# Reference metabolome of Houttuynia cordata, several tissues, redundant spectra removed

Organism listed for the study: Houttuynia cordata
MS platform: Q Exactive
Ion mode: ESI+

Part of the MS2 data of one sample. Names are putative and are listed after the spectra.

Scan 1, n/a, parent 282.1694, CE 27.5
69.071 : 357 "C5H9+"
79.055 : 166 "C6H7+"
91.055 : 174 "C7H7+"
97.065 : 664 "C6H9O+"
119.049 : 144 "C8H7O+"
121.028 : 182 "C7H5O2+"
129.091 : 131 "C7H13O2+"
137.060 : 999 "C8H9O2+"
177.091 : 100 "C11H13O2+"
189.090 : 133 "C12H13O2+ (C3H11NO2 lost)"
206.117 : 118
207.080 : 96
219.080 : 99
233.117 : 613 "C14H17O3+ (CH7NO lost)"
234.103 : 272
235.075 : 315
247.133 : 106 "C15H19O3+ (H2O + NH3 lost)"
250.099 : 417
254.081 : 156
264.159 : 429 "C15H22NO3+ (H2O lost)"
265.122 : 892
265.144 : 297 "C15H21O4+ (NH3 lost)"
Scan 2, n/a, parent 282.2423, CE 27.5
55.054 : 31
57.070 : 136 "C4H9+"
57.073 : 37
67.054 : 92 "C5H7+"
69.070 : 34 "C5H9+"
71.085 : 179 "C5H11+"
79.054 : 32
81.069 : 142 "C6H9+"
84.080 : 152 "C5H10N+"
85.101 : 121 "C6H13+"
91.053 : 65 "C7H7+"
93.069 : 125 "C7H9+"
95.085 : 134 "C7H11+"
110.097 : 334 "C7H12N+"
121.065 : 113 "C8H9O+"
138.091 : 43 "C8H12NO+"
155.143 : 65 "C10H19O+"
163.112 : 33
247.206 : 62 "C17H27O+ (H2O + NH3 lost)"
264.232 : 848 "C17H30NO+ (H2O lost)"
265.122 : 42
282.243 : 999 "C17H32NO2+ (precursor)"
Scan 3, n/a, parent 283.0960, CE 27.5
55.055 : 58 "C4H7+"
93.070 : 59 "C7H9+"
121.028 : 98 "C7H5O2+"
153.070 : 60 "C12H9+"
163.112 : 67
165.070 : 190 "C13H9+"
166.077 : 158 "C13H10+•"
179.085 : 63 "C14H11+"
181.064 : 301 "C13H9O+"
193.065 : 183 "C14H9O+ (C3H6O3 lost)"
194.072 : 199 "C14H10O+•"
208.088 : 640 "C15H12O+•"
209.059 : 649 "C14H9O2+ (C3H6O2 lost)"
209.094 : 66
221.060 : 73 "C15H9O2+ (C2H6O2 lost)"
222.067 : 71
224.083 : 999 "C15H12O2+•"
239.106 : 699 "C16H15O2+ (CO2 lost)"
265.086 : 867 "C17H13O3+ (H2O lost)"
266.125 : 91
268.072 : 76
283.096 : 91 "C17H15O4+ (precursor)"

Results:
1 (282.1694): Ion formula C15H24NO4+; adduct and structure open.
2 (282.2423): Ion formula C17H32NO2+; adduct and structure open.
3 (283.0960): Ion formula C17H15O4+; adduct and structure open.
